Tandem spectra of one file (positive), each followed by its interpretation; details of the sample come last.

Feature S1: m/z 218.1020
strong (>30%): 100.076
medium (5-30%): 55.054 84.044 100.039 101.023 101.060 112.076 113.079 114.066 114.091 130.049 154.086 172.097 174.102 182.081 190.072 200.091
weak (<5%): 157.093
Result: Likely formula C9H15NO5 ([M+H]+, ion C9H16NO5+). Estimated probability 0.95. RT 2.1 min.
Peak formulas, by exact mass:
55.054: C4H7+
84.044: C4H6NO+
100.039: C4H6NO2+
100.076: C5H10NO+
101.023: C4H5O3+
101.060: C5H9O2+
112.076: C6H10NO+
114.091: C6H12NO+
130.049: C5H8NO3+ (loss of C4H8O2)
154.086: C8H12NO2+ (loss of CH2O2 + H2O)
172.097: C8H14NO3+ (loss of CH2O2)
182.081: C9H12NO3+ (loss of 2 H2O)
200.091: C9H14NO4+ (loss of H2O)
Candidates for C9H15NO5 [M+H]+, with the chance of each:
5-(3-carboxypropanoylamino)pentanoic acid, O=C(O)CCCCNC(=O)CCC(=O)O (in silico) 16%
none of these 84%

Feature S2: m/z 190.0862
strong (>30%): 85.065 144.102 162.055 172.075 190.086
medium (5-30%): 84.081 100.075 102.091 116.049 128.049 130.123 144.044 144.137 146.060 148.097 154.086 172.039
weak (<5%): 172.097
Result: Composition C11H12NO2+; not identified further. Estimated probability 1.00. RT 2.1 min.
Peak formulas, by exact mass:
85.065: C5H9O+
116.049: C8H6N+ (loss of C3H6O2)
128.049: C9H6N+ (loss of C2H6O2)
144.044: C9H6NO+ (loss of C2H6O)
146.060: C9H8NO+ (loss of C2H4O)
162.055: C9H8NO2+ (loss of C2H4)
172.075: C11H10NO+ (loss of H2O)
190.086: C11H12NO2+ precursor
Candidates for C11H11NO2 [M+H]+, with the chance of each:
Indole-3-propionic acid, O=C(O)CCc1c[nH]c2ccccc12 20%
none of these 80%

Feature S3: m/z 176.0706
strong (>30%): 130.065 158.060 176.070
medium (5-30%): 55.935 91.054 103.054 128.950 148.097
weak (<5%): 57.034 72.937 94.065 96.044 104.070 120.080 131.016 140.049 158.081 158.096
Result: Likely formula C10H9NO2 ([M+H]+, ion C10H10NO2+). Estimated probability 0.88. RT 2.2 min.
Peak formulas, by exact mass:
91.054: C7H7+ (loss of C3H3NO2)
103.054: C8H7+ (loss of C2H3NO2)
130.065: C9H8N+ (loss of CH2O2)
140.049: C10H6N+ (loss of 2 H2O)
158.060: C10H8NO+ (loss of H2O)
176.070: C10H10NO2+ precursor

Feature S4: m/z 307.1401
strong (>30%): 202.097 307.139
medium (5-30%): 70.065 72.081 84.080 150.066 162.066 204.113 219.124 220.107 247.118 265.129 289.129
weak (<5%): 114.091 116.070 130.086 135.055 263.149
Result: Formula C14H18N4O4 ([M+H]+), rings plus double bonds: 8. No structure assigned. RT 2.2 min.
Peak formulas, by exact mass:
70.065: C4H8N+
72.081: C4H10N+
84.080: C5H10N+
116.070: C5H10NO2+
150.066: C7H8N3O+
162.066: C8H8N3O+
202.097: C11H12N3O+
204.113: C11H14N3O+
219.124: C11H15N4O+ (loss of C3H4O3)
220.107: C11H14N3O2+ (loss of C3H5NO2)
247.118: C12H15N4O2+ (loss of C2H4O2)
265.129: C12H17N4O3+ (loss of C2H2O)
289.129: C14H17N4O3+ (loss of H2O)
307.139: C14H19N4O4+ precursor

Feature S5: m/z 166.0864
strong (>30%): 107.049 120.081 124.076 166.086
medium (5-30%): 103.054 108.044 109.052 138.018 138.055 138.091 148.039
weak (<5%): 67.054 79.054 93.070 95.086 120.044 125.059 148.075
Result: Composition C9H12NO2+; not identified further. Likely class: Carboxylic acids and derivatives. Estimated probability 1.00. RT 2.3 min.
Peak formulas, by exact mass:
93.070: C7H9+ (loss of C2H3NO2)
103.054: C8H7+ (loss of CH5NO2)
107.049: C7H7O+ (loss of C2H5NO)
108.044: C6H6NO+ (loss of C3H6O)
120.081: C8H10N+ (loss of CH2O2)
124.076: C7H10NO+ (loss of C2H2O)
138.055: C7H8NO2+ (loss of C2H4)
138.091: C8H12NO+ (loss of CO)
166.086: C9H12NO2+ precursor

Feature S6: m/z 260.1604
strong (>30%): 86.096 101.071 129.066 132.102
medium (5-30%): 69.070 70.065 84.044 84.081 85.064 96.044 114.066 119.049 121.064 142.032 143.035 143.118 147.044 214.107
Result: Likely formula C11H21N3O4 ([M+H]+, ion C11H22N3O4+). Likely class: Carboxylic acids and derivatives. Estimated probability 0.95. RT 2.3 min.
Peak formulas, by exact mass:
69.070: C5H9+
70.065: C4H8N+
84.044: C4H6NO+
84.081: C5H10N+
85.064: C5H9O+
86.096: C5H12N+
96.044: C5H6NO+
101.071: C4H9N2O+
114.066: C4H8N3O+
119.049: C8H7O+
121.064: C8H9O+
129.066: C5H9N2O2+
132.102: C6H14NO2+
143.118: C7H15N2O+
214.107: C10H16NO4+ (loss of CH6N2)

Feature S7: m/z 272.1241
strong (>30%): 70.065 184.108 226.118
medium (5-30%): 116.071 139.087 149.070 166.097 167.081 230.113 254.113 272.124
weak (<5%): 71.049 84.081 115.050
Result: Composition C11H18N3O5+; not identified further. Estimated probability 1.00. RT 2.4 min.
Peak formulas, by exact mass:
70.065: C4H8N+
116.071: C5H10NO2+
139.087: C7H11N2O+
149.070: C8H9N2O+
166.097: C8H12N3O+
167.081: C8H11N2O2+
184.108: C8H14N3O2+ (loss of C3H4O3)
226.118: C10H16N3O3+ (loss of CH2O2)
230.113: C9H16N3O4+ (loss of C2H2O)
254.113: C11H16N3O4+ (loss of H2O)
272.124: C11H18N3O5+ precursor

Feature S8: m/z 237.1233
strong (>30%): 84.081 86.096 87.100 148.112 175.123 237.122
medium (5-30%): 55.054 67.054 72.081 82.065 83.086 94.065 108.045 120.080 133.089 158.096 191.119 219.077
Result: Composition C12H17N2O3+; not identified further. Estimated probability 0.99. RT 2.4 min.
Peak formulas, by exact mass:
55.054: C4H7+
67.054: C5H7+
72.081: C4H10N+
82.065: C5H8N+
83.086: C6H11+
84.081: C5H10N+
86.096: C5H12N+
94.065: C6H8N+
108.045: C6H6NO+
120.080: C8H10N+
148.112: C10H14N+ (loss of C2H3NO3)
158.096: C11H12N+ (loss of CH5NO3)
175.123: C11H15N2+ (loss of CH2O3)
237.122: C12H17N2O3+ precursor

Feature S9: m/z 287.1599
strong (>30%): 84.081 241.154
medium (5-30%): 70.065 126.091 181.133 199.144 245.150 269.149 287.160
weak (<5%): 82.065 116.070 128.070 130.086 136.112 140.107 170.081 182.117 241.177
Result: Likely formula C13H22N2O5 ([M+H]+, ion C13H23N2O5+). Likely class: Carboxylic acids and derivatives. Estimated probability 0.97. RT 2.6 min.
Peak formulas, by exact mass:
70.065: C4H8N+
84.081: C5H10N+
126.091: C7H12NO+
181.133: C10H17N2O+
199.144: C10H19N2O2+ (loss of C3H4O3)
241.154: C12H21N2O3+ (loss of CH2O2)
245.150: C11H21N2O4+ (loss of C2H2O)
269.149: C13H21N2O4+ (loss of H2O)
287.160: C13H23N2O5+ precursor
Candidates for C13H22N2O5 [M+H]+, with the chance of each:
CC(=O)NC(CCCCN1CCCC1C(=O)O)C(=O)O (in silico) 19%
none of these 81%

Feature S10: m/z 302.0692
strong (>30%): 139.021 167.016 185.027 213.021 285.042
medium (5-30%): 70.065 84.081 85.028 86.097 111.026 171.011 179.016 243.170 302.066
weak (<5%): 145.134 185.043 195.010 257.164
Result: Level 4: C12H16NO6S+. RT 2.7 min.
Peak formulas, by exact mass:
85.028: C4H5O2+
111.026: C6H7S+
139.021: C7H7OS+
167.016: C8H7O2S+
171.011: C7H7O3S+
179.016: C9H7O2S+
185.027: C8H9O3S+
195.010: C9H7O3S+
213.021: C9H9O4S+ (loss of C3H7NO2)
285.042: C12H13O6S+ (loss of NH3)
302.066: C12H16NO6S+ precursor

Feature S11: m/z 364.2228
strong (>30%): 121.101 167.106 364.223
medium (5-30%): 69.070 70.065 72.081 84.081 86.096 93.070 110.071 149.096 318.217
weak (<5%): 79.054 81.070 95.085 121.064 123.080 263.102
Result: Tentative composition C19H30N3O4+. Estimated probability 0.72. RT 2.8 min.
Peak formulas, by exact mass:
69.070: C5H9+
70.065: C4H8N+
72.081: C4H10N+
79.054: C6H7+
81.070: C6H9+
84.081: C5H10N+
86.096: C5H12N+
93.070: C7H9+
95.085: C7H11+
110.071: C5H8N3+
121.064: C8H9O+
121.101: C9H13+
123.080: C8H11O+
149.096: C10H13O+
167.106: C10H15O2+
263.102: C13H15N2O4+
318.217: C18H28N3O2+ (loss of CH2O2)
364.223: C19H30N3O4+ precursor

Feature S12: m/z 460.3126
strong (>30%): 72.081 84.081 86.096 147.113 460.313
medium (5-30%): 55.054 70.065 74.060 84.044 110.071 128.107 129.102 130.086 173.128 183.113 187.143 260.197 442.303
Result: Likely formula C21H41N5O6 ([M+H]+, ion C21H42N5O6+). Estimated probability 1.00. RT 2.9 min.
Peak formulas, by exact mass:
55.054: C4H7+
70.065: C4H8N+
72.081: C4H10N+
74.060: C3H8NO+
84.044: C4H6NO+
84.081: C5H10N+
86.096: C5H12N+
110.071: C5H8N3+
128.107: C7H14NO+
129.102: C6H13N2O+
130.086: C6H12NO2+
147.113: C6H15N2O2+
173.128: C8H17N2O2+
183.113: C9H15N2O2+
187.143: C9H19N2O2+
260.197: C12H26N3O3+
442.303: C21H40N5O5+ (loss of H2O)
460.313: C21H42N5O6+ precursor

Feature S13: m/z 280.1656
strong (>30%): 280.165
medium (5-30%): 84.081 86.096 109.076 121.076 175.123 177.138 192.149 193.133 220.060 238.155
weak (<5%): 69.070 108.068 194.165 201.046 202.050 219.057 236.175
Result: C14H22N3O3+ fits the precursor and fragments; [M+H]+ of C14H21N3O3. Structure not assigned. RT 2.9 min.
Peak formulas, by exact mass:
69.070: C5H9+
84.081: C5H10N+
86.096: C5H12N+
109.076: C6H9N2+
121.076: C7H9N2+
175.123: C11H15N2+
177.138: C11H17N2+
192.149: C11H18N3+ (loss of C3H4O3)
193.133: C11H17N2O+ (loss of C3H5NO2)
194.165: C11H20N3+ (loss of C3H2O3)
236.175: C13H22N3O+ (loss of CO2)
238.155: C12H20N3O2+ (loss of C2H2O)
280.165: C14H22N3O3+ precursor

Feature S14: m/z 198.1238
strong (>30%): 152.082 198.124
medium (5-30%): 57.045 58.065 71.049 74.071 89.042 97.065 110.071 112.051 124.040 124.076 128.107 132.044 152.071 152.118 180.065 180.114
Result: Likely formula C9H15N3O2 ([M+H]+, ion C9H16N3O2+). Estimated probability 0.93. RT 3.0 min.
Peak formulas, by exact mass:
57.045: C2H5N2+
58.065: C3H8N+
71.049: C4H7O+
97.065: C6H9O+
110.071: C5H8N3+ (loss of C4H8O2)
112.051: C4H6N3O+ (loss of C5H10O)
124.040: C6H6NO2+ (loss of C3H10N2)
124.076: C7H10NO+ (loss of C2H6N2O)
128.107: C7H14NO+ (loss of C2H2N2O)
152.071: C8H10NO2+ (loss of CH6N2)
152.082: C7H10N3O+ (loss of C2H6O)
152.118: C8H14N3+ (loss of CH2O2)
198.124: C9H16N3O2+ precursor

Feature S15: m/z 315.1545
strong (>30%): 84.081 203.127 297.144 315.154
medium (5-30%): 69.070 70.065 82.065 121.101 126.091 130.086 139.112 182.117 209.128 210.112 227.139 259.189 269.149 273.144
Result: Tentative composition C14H23N2O6+. Estimated probability 0.79. RT 3.1 min.
Peak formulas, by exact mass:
69.070: C5H9+
70.065: C4H8N+
82.065: C5H8N+
84.081: C5H10N+
121.101: C9H13+
126.091: C7H12NO+
130.086: C6H12NO2+
139.112: C9H15O+
182.117: C10H16NO2+
203.127: C10H19O4+
209.128: C11H17N2O2+
210.112: C11H16NO3+
227.139: C11H19N2O3+ (loss of C3H4O3)
269.149: C13H21N2O4+ (loss of CH2O2)
273.144: C12H21N2O5+ (loss of C2H2O)
297.144: C14H21N2O5+ (loss of H2O)
315.154: C14H23N2O6+ precursor
Candidates, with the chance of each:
CC(=O)NC(CCCCNC(CCCC(=O)O)C(=O)O)C(=O)O as [M+H-H2O]+ (in silico) 18%
CC(=O)NC(CCCCN1C(C)=C(O)C(=O)C1(C)O)C(=O)O as [M+H]+ 5%
none of these 77%

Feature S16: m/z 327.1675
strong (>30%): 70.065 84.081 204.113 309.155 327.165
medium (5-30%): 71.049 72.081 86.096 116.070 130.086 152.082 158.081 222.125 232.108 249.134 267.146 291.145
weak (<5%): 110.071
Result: Likely formula C14H22N4O5 ([M+H]+, ion C14H23N4O5+). Likely class: Carboxylic acids and derivatives. Estimated probability 0.97. RT 3.1 min.
Peak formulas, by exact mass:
70.065: C4H8N+
71.049: C4H7O+
72.081: C4H10N+
84.081: C5H10N+
86.096: C5H12N+
110.071: C5H8N3+
116.070: C5H10NO2+
130.086: C6H12NO2+
152.082: C7H10N3O+
158.081: C7H12NO3+
204.113: C11H14N3O+
232.108: C12H14N3O2+ (loss of C2H9NO3)
249.134: C12H17N4O2+ (loss of C2H6O3)
291.145: C14H19N4O3+ (loss of 2 H2O)
309.155: C14H21N4O4+ (loss of H2O)
327.165: C14H23N4O5+ precursor

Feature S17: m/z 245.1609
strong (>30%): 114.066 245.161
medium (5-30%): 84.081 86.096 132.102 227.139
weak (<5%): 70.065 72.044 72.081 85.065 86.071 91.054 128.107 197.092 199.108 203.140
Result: Likely formula C10H20N4O3 ([M+H]+, ion C10H21N4O3+). Likely class: Carboxylic acids and derivatives. Estimated probability 0.96. RT 3.1 min.
Peak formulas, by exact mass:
84.081: C5H10N+
85.065: C5H9O+
86.071: C3H8N3+
86.096: C5H12N+
114.066: C4H8N3O+
132.102: C6H14NO2+
199.108: C9H15N2O3+ (loss of CH6N2)
245.161: C10H21N4O3+ precursor
Candidates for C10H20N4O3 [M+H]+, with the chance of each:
CCC(C)C(NC(=O)CN(C)C(=N)N)C(=O)O 11%
CC(C)CC(NC(=O)CN(C)C(=N)N)C(=O)O 10%
none of these 79%

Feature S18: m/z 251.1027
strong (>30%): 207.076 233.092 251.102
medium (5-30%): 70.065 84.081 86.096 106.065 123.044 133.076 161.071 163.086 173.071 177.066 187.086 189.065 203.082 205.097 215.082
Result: Composition C12H15N2O4+; not identified further. Estimated probability 1.00. RT 3.1 min.
Peak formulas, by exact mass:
70.065: C4H8N+
84.081: C5H10N+
106.065: C7H8N+
123.044: C7H7O2+
133.076: C8H9N2+
161.071: C9H9N2O+ (loss of C3H6O3)
163.086: C9H11N2O+ (loss of C3H4O3)
173.071: C10H9N2O+ (loss of C2H6O3)
177.066: C9H9N2O2+ (loss of C3H6O2)
187.086: C11H11N2O+ (loss of CH2O2 + H2O)
189.065: C10H9N2O2+ (loss of C2H6O2)
203.082: C11H11N2O2+ (loss of CH4O2)
205.097: C11H13N2O2+ (loss of CH2O2)
207.076: C10H11N2O3+ (loss of C2H4O)
215.082: C12H11N2O2+ (loss of 2 H2O)
233.092: C12H13N2O3+ (loss of H2O)
251.102: C12H15N2O4+ precursor

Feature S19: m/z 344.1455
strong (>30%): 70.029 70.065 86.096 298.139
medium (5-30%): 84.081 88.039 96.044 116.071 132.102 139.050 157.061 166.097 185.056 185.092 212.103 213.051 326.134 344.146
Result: Composition C14H22N3O7+; not identified further. Another ion of the same compound would help confirm this. Estimated probability 0.90. RT 3.1 min.
Peak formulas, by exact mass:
70.029: C3H4NO+
70.065: C4H8N+
84.081: C5H10N+
86.096: C5H12N+
88.039: C3H6NO2+
96.044: C5H6NO+
116.071: C5H10NO2+
132.102: C6H14NO2+
139.050: C6H7N2O2+
157.061: C6H9N2O3+
166.097: C8H12N3O+
185.056: C7H9N2O4+
185.092: C8H13N2O3+
212.103: C9H14N3O3+
213.051: C8H9N2O5+
298.139: C13H20N3O5+ (loss of CH2O2)
326.134: C14H20N3O6+ (loss of H2O)
344.146: C14H22N3O7+ precursor

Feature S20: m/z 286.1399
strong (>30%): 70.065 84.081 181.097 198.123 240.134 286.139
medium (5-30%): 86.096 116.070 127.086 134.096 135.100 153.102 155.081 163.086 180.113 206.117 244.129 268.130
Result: Likely formula C12H19N3O5 ([M+H]+, ion C12H20N3O5+). Estimated probability 0.74. RT 3.2 min.
Peak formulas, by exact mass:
70.065: C4H8N+
84.081: C5H10N+
86.096: C5H12N+
116.070: C5H10NO2+
127.086: C6H11N2O+
134.096: C9H12N+
153.102: C8H13N2O+
155.081: C7H11N2O2+
163.086: C9H11N2O+
180.113: C9H14N3O+
181.097: C9H13N2O2+
198.123: C9H16N3O2+ (loss of C3H4O3)
240.134: C11H18N3O3+ (loss of CH2O2)
244.129: C10H18N3O4+ (loss of C2H2O)
268.130: C12H18N3O4+ (loss of H2O)
286.139: C12H20N3O5+ precursor

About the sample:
Source: Mus musculus
Mass spectrometer: Q Exactive
Method: Q Exactive
Material: feces
Strain: C57BL/6J
Dataset: Hyperglycemic Gut Antibiotic Resilience
MassIVE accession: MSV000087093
